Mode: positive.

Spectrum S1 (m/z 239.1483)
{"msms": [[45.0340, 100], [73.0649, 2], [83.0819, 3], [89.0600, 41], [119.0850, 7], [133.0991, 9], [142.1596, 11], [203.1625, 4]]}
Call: C10H23O6+; most likely C10H22O6 as [M+H]+. No structure assigned. Class: Organooxygen compounds. (p = 0.91). RT 3929 s.
Structure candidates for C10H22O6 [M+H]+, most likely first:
- pentaethylene glycol, OCCOCCOCCOCCOCCO 0.30
- none of these 0.70
Fragment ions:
- 45.0340 C2H5O+ loss of C8H18O5
- 89.0600 C4H9O2+ loss of C6H14O4
- 119.0850 C9H11+ loss of CH12O6

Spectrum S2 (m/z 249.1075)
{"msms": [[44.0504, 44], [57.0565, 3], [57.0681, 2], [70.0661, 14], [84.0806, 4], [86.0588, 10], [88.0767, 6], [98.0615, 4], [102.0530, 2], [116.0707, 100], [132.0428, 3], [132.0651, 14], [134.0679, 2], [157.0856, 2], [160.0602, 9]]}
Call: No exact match. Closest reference: EDTA, O=C(O)CN(CCN(CC(=O)O)CC(=O)O)CC(=O)O ([M+H]+ 293.0979), shifted by -43.9898 (-CO2). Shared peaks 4, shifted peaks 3. So [M+H]+ of C9H16N2O6. Treat the relationship as a lead only. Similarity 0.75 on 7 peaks. RT 3566 s.
Fragment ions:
- 44.0504 C2H6N+
- 70.0661 C4H8N+ loss of C5H9NO6
- 88.0767 C4H10NO+ loss of C5H7NO5
- 116.0707 C5H10NO2+ loss of C4H7NO4
- 132.0651 C5H10NO3+ loss of C4H7NO3
- 160.0602 C6H10NO4+ loss of C3H7NO2

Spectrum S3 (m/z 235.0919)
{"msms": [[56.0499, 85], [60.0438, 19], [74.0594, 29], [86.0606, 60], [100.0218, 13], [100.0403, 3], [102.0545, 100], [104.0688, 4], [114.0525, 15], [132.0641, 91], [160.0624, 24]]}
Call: C8H15N2O6+; most likely C8H14N2O6 as [M+H]+. No structure assigned. Class: Carboxylic acids and derivatives. (p = 0.96). RT 3695 s.
Structure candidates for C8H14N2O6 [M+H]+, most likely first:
- Ethylenediaminetriacetic acid, O=C(O)CNCCN(CC(=O)O)CC(=O)O 0.51
- none of these 0.49
Fragment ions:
- 56.0499 C3H6N+ loss of C5H9NO6
- 60.0438 C2H6NO+ loss of C6H9NO5
- 74.0594 C3H8NO+ loss of C5H7NO5
- 86.0606 C4H8NO+ loss of C4H7NO5
- 102.0545 C4H8NO2+ loss of C4H7NO4

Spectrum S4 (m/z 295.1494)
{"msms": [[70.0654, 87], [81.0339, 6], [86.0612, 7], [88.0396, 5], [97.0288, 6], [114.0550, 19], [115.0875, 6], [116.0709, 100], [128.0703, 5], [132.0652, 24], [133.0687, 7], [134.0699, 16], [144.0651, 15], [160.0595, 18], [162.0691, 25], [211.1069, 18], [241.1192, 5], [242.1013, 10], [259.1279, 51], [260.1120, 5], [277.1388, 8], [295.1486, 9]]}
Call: C11H23N2O7+; most likely C11H22N2O7 as [M+H]+. No structure assigned. Class: Carboxylic acids and derivatives. (p = 0.98). RT 3616 s.
Fragment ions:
- 70.0654 C4H8N+
- 81.0339 C5H5O+
- 86.0612 C4H8NO+
- 88.0396 C3H6NO2+
- 97.0288 C5H5O2+ loss of C6H18N2O5
- 114.0550 C5H8NO2+ loss of C6H15NO5
- 115.0875 C5H11N2O+ loss of C6H12O6
- 116.0709 C5H10NO2+ loss of C6H13NO5
- 128.0703 C6H10NO2+ loss of C5H13NO5
- 132.0652 C5H10NO3+ loss of C6H13NO4
- 144.0651 C6H10NO3+ loss of C5H13NO4
- 160.0595 C6H10NO4+ loss of C5H13NO3
- 211.1069 C10H15N2O3+ loss of CH8O4
- 241.1192 C11H17N2O4+ loss of 3 H2O
- 242.1013 C11H16NO5+ loss of 2 H2O + NH3
- 259.1279 C11H19N2O5+ loss of 2 H2O
- 260.1120 C11H18NO6+ loss of H2O + NH3
- 277.1388 C11H21N2O6+ loss of H2O
- 295.1486 C11H23N2O7+ (precursor)

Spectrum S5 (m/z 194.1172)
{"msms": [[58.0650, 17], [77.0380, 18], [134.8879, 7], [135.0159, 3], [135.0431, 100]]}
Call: C11H16NO2+; most likely C11H15NO2 as [M+H]+. No structure assigned. (p = 0.95). RT 4772 s.
Structure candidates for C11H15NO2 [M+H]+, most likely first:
- pentyl pyridine-4-carboxylate, CCCCCOC(=O)c1ccncc1 0.20
- 1,3-Benzodioxolylbutanamine, CCC(N)Cc1ccc2c(c1)OCO2 0.05
- none of these 0.75
Fragment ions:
- 58.0650 C3H8N+ loss of C8H8O2
- 77.0380 C6H5+ loss of C5H11NO2
- 135.0431 C8H7O2+ loss of C3H9N

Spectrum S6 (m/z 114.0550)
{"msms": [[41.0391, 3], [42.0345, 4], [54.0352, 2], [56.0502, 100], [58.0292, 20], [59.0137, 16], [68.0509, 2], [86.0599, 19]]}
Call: Composition C5H8NO2+; not identified further. Possibly formed in the source. (p = 0.91). RT 3575 s.
Fragment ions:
- 56.0502 C3H6N+ loss of C2H2O2
- 58.0292 C2H4NO+ loss of C3H4O
- 59.0137 C2H3O2+ loss of C3H5N
- 86.0599 C4H8NO+ loss of CO

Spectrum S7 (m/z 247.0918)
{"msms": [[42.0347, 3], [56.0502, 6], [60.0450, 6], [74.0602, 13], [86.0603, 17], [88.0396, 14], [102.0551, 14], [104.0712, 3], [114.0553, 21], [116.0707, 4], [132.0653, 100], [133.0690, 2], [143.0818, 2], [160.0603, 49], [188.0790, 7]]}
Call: Composition C9H15N2O6+; not identified further. Class: Carboxylic acids and derivatives. (p = 1.00). RT 3584 s.
Structure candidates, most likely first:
- O=C(O)CN(CO)CCN(CC(=O)O)CC(=O)O as [M+H-H2O]+ 0.17
- C=[N+](CCN(CC(=O)O)CC(=O)O)CC(=O)O as [M]+ 0.06
- none of these 0.77
Fragment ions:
- 56.0502 C3H6N+ loss of C6H9NO6
- 60.0450 C2H6NO+ loss of C7H9NO5
- 74.0602 C3H8NO+ loss of C6H7NO5
- 86.0603 C4H8NO+ loss of C5H7NO5
- 88.0396 C3H6NO2+ loss of C6H9NO4
- 102.0551 C4H8NO2+ loss of C5H7NO4
- 114.0553 C5H8NO2+ loss of C4H7NO4
- 116.0707 C5H10NO2+ loss of C4H5NO4
- 132.0653 C5H10NO3+ loss of C4H5NO3
- 160.0603 C6H10NO4+ loss of C3H5NO2

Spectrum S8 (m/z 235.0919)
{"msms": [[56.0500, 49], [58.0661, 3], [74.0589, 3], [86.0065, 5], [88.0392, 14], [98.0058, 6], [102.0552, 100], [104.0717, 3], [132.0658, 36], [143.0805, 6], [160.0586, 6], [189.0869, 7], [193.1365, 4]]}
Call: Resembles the [M+H]+ spectrum of EDTA (O=C(O)CN(CCN(CC(=O)O)CC(=O)O)CC(=O)O, m/z 293.0979); the precursor differs by -C2H2O2. 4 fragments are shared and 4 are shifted. That gives C8H14N2O6 ([M+H]+). The link is tentative. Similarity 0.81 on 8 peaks. RT 3660 s.
Fragment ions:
- 56.0500 C3H6N+ loss of C5H9NO6
- 74.0589 C3H8NO+ loss of C5H7NO5
- 88.0392 C3H6NO2+ loss of C5H9NO4
- 102.0552 C4H8NO2+ loss of C4H7NO4
- 104.0717 C4H10NO2+ loss of C4H5NO4
- 132.0658 C5H10NO3+ loss of C3H5NO3
- 189.0869 C7H13N2O4+ loss of CH2O2

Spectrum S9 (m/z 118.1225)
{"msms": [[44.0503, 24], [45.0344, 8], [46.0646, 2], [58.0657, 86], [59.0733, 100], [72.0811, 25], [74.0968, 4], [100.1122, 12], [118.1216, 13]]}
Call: Composition C6H16NO+; not identified further. Class: Organonitrogen compounds. (p = 1.00). RT 4270 s.
Fragment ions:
- 44.0503 C2H6N+ loss of C4H10O
- 45.0344 C2H5O+ loss of C4H11N
- 58.0657 C3H8N+ loss of C3H8O
- 72.0811 C4H10N+ loss of C2H6O
- 100.1122 C6H14N+ loss of H2O
- 118.1216 C6H16NO+ (precursor)

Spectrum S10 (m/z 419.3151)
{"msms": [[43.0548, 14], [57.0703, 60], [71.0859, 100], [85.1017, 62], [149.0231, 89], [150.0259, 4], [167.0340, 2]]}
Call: Level 2: Bis(3,5,5-trimethylhexyl) phthalate | C26H42O4 | [M+H]+ | CC(CCOC(=O)c1ccccc1C(=O)OCCC(C)CC(C)(C)C)CC(C)(C)C Isomers are not excluded. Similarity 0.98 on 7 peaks. RT 6127 s.
Fragment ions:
- 43.0548 C3H7+
- 57.0703 C4H9+
- 71.0859 C5H11+
- 85.1017 C6H13+
- 149.0231 C8H5O3+
- 167.0340 C8H7O4+

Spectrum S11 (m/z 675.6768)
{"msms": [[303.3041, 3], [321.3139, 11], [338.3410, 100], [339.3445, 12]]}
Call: Composition C44H87N2O2+; not identified further. (p = 0.98). RT 6128 s.
Fragment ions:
- 321.3139 C22H41O+
- 338.3410 C22H44NO+

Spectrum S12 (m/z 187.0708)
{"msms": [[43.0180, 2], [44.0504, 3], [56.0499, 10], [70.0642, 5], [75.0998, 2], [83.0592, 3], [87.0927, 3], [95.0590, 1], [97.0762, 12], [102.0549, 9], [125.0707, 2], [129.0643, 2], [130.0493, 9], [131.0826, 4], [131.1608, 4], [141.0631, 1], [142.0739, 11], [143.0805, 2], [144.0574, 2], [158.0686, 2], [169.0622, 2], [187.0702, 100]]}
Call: Composition C7H11N2O4+; not identified further. Class: Carboxylic acids and derivatives. (p = 0.99). RT 3549 s.
Fragment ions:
- 43.0180 C2H3O+ loss of C5H8N2O3
- 44.0504 C2H6N+ loss of C5H5NO4
- 56.0499 C3H6N+ loss of C4H5NO4
- 70.0642 C4H8N+ loss of C3H3NO4
- 83.0592 C4H7N2+ loss of C3H4O4
- 87.0927 C4H11N2+ loss of C3O4
- 97.0762 C5H9N2+ loss of C2H2O4
- 102.0549 C4H8NO2+ loss of C3H3NO2
- 125.0707 C6H9N2O+ loss of CH2O3
- 130.0493 C5H8NO3+ loss of C2H3NO
- 131.0826 C5H11N2O2+ loss of C2O2
- 143.0805 C6H11N2O2+ loss of CO2
- 187.0702 C7H11N2O4+ (precursor)

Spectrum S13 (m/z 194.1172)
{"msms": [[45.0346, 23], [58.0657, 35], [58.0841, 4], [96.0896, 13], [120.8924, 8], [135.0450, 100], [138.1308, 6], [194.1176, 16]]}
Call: C11H16NO2+; most likely C11H15NO2 as [M+H]+. No structure assigned. (p = 0.95). RT 4679 s.
Structure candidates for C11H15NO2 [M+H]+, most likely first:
- 1,3-Benzodioxolylbutanamine, CCC(N)Cc1ccc2c(c1)OCO2 0.11
- 3-[[ethyl(methyl)amino]methyl]benzoic acid, CCN(C)Cc1cccc(C(=O)O)c1 0.05
- CNC(C)Cc1cccc(C(=O)O)c1 (in silico) 0.05
- none of these 0.79
Fragment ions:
- 45.0346 C2H5O+ loss of C9H11NO
- 58.0657 C3H8N+ loss of C8H8O2
- 135.0450 C8H7O2+ loss of C3H9N
- 194.1176 C11H16NO2+ (precursor)

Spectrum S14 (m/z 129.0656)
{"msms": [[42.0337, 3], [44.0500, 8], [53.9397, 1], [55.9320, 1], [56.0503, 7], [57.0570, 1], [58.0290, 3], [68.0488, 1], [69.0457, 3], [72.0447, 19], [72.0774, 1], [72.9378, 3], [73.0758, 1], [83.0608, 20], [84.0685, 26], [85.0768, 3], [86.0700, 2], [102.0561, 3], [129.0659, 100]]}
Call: Composition C5H9N2O2+; not identified further. Class: Carboxylic acids and derivatives. (p = 1.00). RT 3551 s.
Fragment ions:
- 42.0337 C2H4N+ loss of C3H5NO2
- 44.0500 C2H6N+ loss of C3H3NO2
- 56.0503 C3H6N+ loss of C2H3NO2
- 58.0290 C2H4NO+ loss of C3H5NO
- 69.0457 C3H5N2+ loss of C2H4O2
- 72.0447 C3H6NO+ loss of C2H3NO
- 83.0608 C4H7N2+ loss of CH2O2
- 85.0768 C4H9N2+ loss of CO2
- 102.0561 C4H8NO2+ loss of HCN
- 129.0659 C5H9N2O2+ (precursor)

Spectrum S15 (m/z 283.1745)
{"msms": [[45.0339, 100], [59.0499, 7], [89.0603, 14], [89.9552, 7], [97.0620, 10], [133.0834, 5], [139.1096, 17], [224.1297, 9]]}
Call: C12H27O7+; most likely C12H26O7 as [M+H]+. No structure assigned. Class: Organooxygen compounds. (p = 0.96). RT 4413 s.
Structure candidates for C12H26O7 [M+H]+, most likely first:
- Hexaethylene glycol, OCCOCCOCCOCCOCCOCCO 0.30
- none of these 0.70
Fragment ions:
- 45.0339 C2H5O+
- 59.0499 C3H7O+
- 89.0603 C4H9O2+ loss of C8H18O5

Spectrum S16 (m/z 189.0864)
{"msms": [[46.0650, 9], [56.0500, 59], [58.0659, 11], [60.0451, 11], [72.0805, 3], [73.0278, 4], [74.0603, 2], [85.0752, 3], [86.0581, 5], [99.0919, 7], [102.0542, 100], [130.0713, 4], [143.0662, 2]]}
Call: C7H13N2O4+; most likely C7H12N2O4 as [M+H]+. No structure assigned. Class: Carboxylic acids and derivatives. (p = 0.81). RT 3546 s.
Structure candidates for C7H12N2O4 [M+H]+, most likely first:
- 2-[3-(carboxymethyl)imidazolidin-1-yl]acetic acid, O=C(O)CN1CCN(CC(=O)O)C1 0.14
- none of these 0.86
Fragment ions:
- 46.0650 C2H8N+ loss of C5H5NO4
- 56.0500 C3H6N+ loss of C4H7NO4
- 58.0659 C3H8N+ loss of C4H5NO4
- 60.0451 C2H6NO+ loss of C5H7NO3
- 99.0919 C5H11N2+ loss of C2H2O4
- 102.0542 C4H8NO2+ loss of C3H5NO2

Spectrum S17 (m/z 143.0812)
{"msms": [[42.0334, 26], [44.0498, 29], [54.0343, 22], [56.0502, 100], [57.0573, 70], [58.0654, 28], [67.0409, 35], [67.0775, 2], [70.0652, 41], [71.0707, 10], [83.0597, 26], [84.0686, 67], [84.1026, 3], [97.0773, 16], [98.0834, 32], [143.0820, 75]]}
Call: C6H11N2O2+; most likely C6H10N2O2 as [M+H]+. No structure assigned. (p = 0.84). RT 3753 s.
Structure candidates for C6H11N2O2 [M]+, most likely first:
- C[N+]1=CN(CC(=O)O)CC1 (in silico) 0.11
- 1,3-dimethyl-4,5-dihydroimidazol-1-ium-2-carboxylic acid, CN1CC[N+](C)=C1C(=O)O 0.10
- none of these 0.79
Fragment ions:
- 42.0334 C2H4N+ loss of C4H7NO2
- 44.0498 C2H6N+ loss of C4H5NO2
- 54.0343 C3H4N+ loss of C3H7NO2
- 56.0502 C3H6N+ loss of C3H5NO2
- 58.0654 C3H8N+ loss of C3H3NO2
- 70.0652 C4H8N+ loss of C2H3NO2
- 83.0597 C4H7N2+ loss of C2H4O2
- 143.0820 C6H11N2O2+ (precursor)

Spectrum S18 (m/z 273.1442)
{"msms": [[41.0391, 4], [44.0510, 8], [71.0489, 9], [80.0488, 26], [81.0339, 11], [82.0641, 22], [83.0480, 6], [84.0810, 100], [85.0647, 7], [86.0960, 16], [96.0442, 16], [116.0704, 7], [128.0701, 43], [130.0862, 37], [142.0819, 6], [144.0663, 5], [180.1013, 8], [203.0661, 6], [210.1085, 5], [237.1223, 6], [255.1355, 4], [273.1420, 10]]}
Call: Composition C12H21N2O5+; not identified further. Class: Carboxylic acids and derivatives. (p = 0.99). RT 3620 s.
Fragment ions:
- 41.0391 C3H5+
- 71.0489 C4H7O+
- 80.0488 C5H6N+ loss of C7H15NO5
- 81.0339 C5H5O+ loss of C7H16N2O4
- 82.0641 C5H8N+ loss of C7H13NO5
- 83.0480 C5H7O+ loss of C7H14N2O4
- 84.0810 C5H10N+ loss of C7H11NO5
- 85.0647 C5H9O+ loss of C7H12N2O4
- 86.0960 C5H12N+ loss of C7H9NO5
- 96.0442 C5H6NO+ loss of C7H15NO4
- 116.0704 C5H10NO2+ loss of C7H11NO3
- 128.0701 C6H10NO2+ loss of C6H11NO3
- 130.0862 C6H12NO2+ loss of C6H9NO3
- 144.0663 C6H10NO3+ loss of C6H11NO2
- 180.1013 C10H14NO2+ loss of C2H7NO3
- 203.0661 C7H11N2O5+ loss of C5H10
- 237.1223 C12H17N2O3+ loss of 2 H2O
- 255.1355 C12H19N2O4+ loss of H2O
- 273.1420 C12H21N2O5+ (precursor)

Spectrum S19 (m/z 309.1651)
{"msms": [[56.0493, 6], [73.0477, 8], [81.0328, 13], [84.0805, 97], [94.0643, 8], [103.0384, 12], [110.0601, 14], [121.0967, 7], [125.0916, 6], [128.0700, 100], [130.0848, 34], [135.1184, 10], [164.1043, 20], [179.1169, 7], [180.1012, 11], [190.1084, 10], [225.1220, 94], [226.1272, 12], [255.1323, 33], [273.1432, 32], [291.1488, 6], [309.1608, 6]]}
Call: Level 3: C12H24N2O7 | [M+H]+ | fructosyl-lysine or isomer | NC(CCCCNCC(=O)C(O)C(O)C(O)CO)C(=O)O. (Organic acids and derivatives > Carboxylic acids and derivatives). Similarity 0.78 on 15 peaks. RT 3571 s.
Fragment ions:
- 81.0328 C5H5O+
- 84.0805 C5H10N+
- 110.0601 C6H8NO+ loss of C6H17NO6
- 128.0700 C6H10NO2+ loss of C6H15NO5
- 180.1012 C10H14NO2+ loss of C2H11NO5
- 225.1220 C11H17N2O3+ loss of CH8O4
- 255.1323 C12H19N2O4+ loss of 3 H2O
- 273.1432 C12H21N2O5+ loss of 2 H2O

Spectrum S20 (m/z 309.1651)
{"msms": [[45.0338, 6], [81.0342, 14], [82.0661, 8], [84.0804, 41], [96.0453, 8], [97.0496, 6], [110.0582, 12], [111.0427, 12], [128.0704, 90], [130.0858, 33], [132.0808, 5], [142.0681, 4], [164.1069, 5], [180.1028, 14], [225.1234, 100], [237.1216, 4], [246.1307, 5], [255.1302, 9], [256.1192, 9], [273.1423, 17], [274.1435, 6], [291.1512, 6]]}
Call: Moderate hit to fructosyl-lysine, NC(CCCCNCC(=O)C(O)C(O)C(O)CO)C(=O)O; C12H24N2O7 as [M+H]+. The formula is firmer than the structure. (Organic acids and derivatives > Carboxylic acids and derivatives). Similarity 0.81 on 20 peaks. RT 3612 s.
Fragment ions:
- 81.0342 C5H5O+
- 82.0661 C5H8N+
- 84.0804 C5H10N+
- 96.0453 C5H6NO+
- 128.0704 C6H10NO2+ loss of C6H15NO5
- 130.0858 C6H12NO2+ loss of C6H13NO5
- 164.1069 C10H14NO+ loss of C2H11NO6
- 180.1028 C10H14NO2+ loss of C2H11NO5
- 225.1234 C11H17N2O3+ loss of CH8O4
- 237.1216 C12H17N2O3+ loss of H8O4
- 256.1192 C12H18NO5+ loss of 2 H2O + NH3

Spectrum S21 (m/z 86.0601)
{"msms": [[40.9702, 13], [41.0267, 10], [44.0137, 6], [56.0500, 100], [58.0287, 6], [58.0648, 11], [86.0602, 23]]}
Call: C4H8NO+; most likely C4H7NO as [M+H]+. No structure assigned. (p = 0.95). RT 3752 s.
Fragment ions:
- 44.0137 CH2NO+ loss of C3H6
- 56.0500 C3H6N+ loss of CH2O
- 58.0287 C2H4NO+ loss of C2H4
- 58.0648 C3H8N+ loss of CO
- 86.0602 C4H8NO+ (precursor)

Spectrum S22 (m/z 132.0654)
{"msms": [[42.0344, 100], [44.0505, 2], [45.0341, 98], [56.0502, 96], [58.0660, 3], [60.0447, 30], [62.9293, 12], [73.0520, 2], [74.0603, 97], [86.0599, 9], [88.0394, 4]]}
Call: Composition C5H10NO3+; not identified further. (p = 0.95). RT 3561 s.
Fragment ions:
- 42.0344 C2H4N+ loss of C3H6O3
- 45.0341 C2H5O+ loss of C3H5NO2
- 56.0502 C3H6N+ loss of C2H4O3
- 60.0447 C2H6NO+ loss of C3H4O2
- 74.0603 C3H8NO+ loss of C2H2O2
- 86.0599 C4H8NO+ loss of CH2O2
- 88.0394 C3H6NO2+ loss of C2H4O

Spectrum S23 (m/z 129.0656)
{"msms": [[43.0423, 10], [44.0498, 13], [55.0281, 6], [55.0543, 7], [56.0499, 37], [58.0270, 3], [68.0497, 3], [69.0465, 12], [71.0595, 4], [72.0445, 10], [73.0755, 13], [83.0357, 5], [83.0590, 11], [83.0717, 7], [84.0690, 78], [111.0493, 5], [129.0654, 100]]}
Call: C5H9N2O2+; most likely C5H8N2O2 as [M+H]+. No structure assigned. Class: Carboxylic acids and derivatives. (p = 0.95). RT 3610 s.
Structure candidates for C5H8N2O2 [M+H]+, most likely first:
- 2-(4,5-dihydroimidazol-1-yl)acetic acid, O=C(O)CN1C=NCC1 (in silico) 0.13
- 1,2,3,6-tetrahydropyrazine-5-carboxylic acid, O=C(O)C1=NCCNC1 0.05
- 3-methyl-4,5-dihydroimidazole-4-carboxylic acid, CN1C=NCC1C(=O)O 0.04
- 1-methyl-4,5-dihydroimidazole-4-carboxylic acid, CN1C=NC(C(=O)O)C1 0.04
- none of these 0.74
Fragment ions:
- 44.0498 C2H6N+ loss of C3H3NO2
- 55.0281 C2H3N2+ loss of C3H6O2
- 55.0543 C4H7+ loss of CH2N2O2
- 56.0499 C3H6N+ loss of C2H3NO2
- 71.0595 C3H7N2+ loss of C2H2O2
- 72.0445 C3H6NO+ loss of C2H3NO
- 73.0755 C3H9N2+ loss of C2O2
- 129.0654 C5H9N2O2+ (precursor)

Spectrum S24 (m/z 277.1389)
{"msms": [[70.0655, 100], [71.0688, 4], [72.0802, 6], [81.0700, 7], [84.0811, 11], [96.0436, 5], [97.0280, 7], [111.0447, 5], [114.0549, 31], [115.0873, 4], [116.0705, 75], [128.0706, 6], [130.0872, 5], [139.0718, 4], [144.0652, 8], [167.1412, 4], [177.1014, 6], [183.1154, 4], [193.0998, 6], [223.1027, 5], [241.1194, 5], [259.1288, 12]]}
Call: Composition C11H21N2O6+; not identified further. Class: Carboxylic acids and derivatives. (p = 1.00). RT 3620 s.
Structure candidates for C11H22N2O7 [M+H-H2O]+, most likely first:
- NC(CCCNCC(=O)C(O)C(O)C(O)CO)C(=O)O (in silico) 0.13
- NC(CCCNCC1(O)OCC(O)C(O)C1O)C(=O)O 0.09
- NC(CCCNCC1(O)OC(CO)C(O)C1O)C(=O)O (in silico) 0.04
- NCCCC(NCC(=O)C(O)C(O)C(O)CO)C(=O)O 0.04
- none of these 0.70
Fragment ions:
- 70.0655 C4H8N+
- 72.0802 C4H10N+
- 81.0700 C6H9+ loss of C5H12N2O6
- 84.0811 C5H10N+ loss of C6H11NO6
- 96.0436 C5H6NO+ loss of C6H15NO5
- 97.0280 C5H5O2+ loss of C6H16N2O4
- 111.0447 C6H7O2+ loss of C5H14N2O4
- 114.0549 C5H8NO2+ loss of C6H13NO4
- 115.0873 C5H11N2O+ loss of C6H10O5
- 116.0705 C5H10NO2+ loss of C6H11NO4
- 128.0706 C6H10NO2+ loss of C5H11NO4
- 130.0872 C6H12NO2+ loss of C5H9NO4
- 139.0718 C3H11N2O4+ loss of C8H10O2
- 144.0652 C6H10NO3+ loss of C5H11NO3
- 177.1014 C10H13N2O+ loss of CH8O5
- 241.1194 C11H17N2O4+ loss of 2 H2O
- 259.1288 C11H19N2O5+ loss of H2O

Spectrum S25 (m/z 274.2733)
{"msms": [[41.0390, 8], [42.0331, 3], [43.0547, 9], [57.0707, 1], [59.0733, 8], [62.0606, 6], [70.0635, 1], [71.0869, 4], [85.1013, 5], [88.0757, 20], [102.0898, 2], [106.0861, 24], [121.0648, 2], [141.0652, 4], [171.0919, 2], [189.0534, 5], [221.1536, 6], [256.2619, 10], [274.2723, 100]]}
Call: Composition C16H36NO2+; not identified further. Class: Fatty Acyls. (p = 1.00). RT 3781 s.
Structure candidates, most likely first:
- Palmitic acid, CCCCCCCCCCCCCCCC(=O)O as [M+NH4]+ 0.30
- Lauryldiethanolamine, CCCCCCCCCCCCN(CCO)CCO as [M+H]+ 0.13
- none of these 0.57
Fragment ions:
- 41.0390 C3H5+
- 42.0331 C2H4N+
- 43.0547 C3H7+
- 57.0707 C4H9+
- 62.0606 C2H8NO+
- 85.1013 C6H13+ loss of C10H23NO2
- 88.0757 C4H10NO+ loss of C12H26O
- 106.0861 C4H12NO2+ loss of C12H24
- 256.2619 C16H34NO+ loss of H2O
- 274.2723 C16H36NO2+ (precursor)

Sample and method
Organism or sample type: Homo sapiens
Instrument: 6545 Q-TOF LC/MS
Dose: 20 uL injection
Study: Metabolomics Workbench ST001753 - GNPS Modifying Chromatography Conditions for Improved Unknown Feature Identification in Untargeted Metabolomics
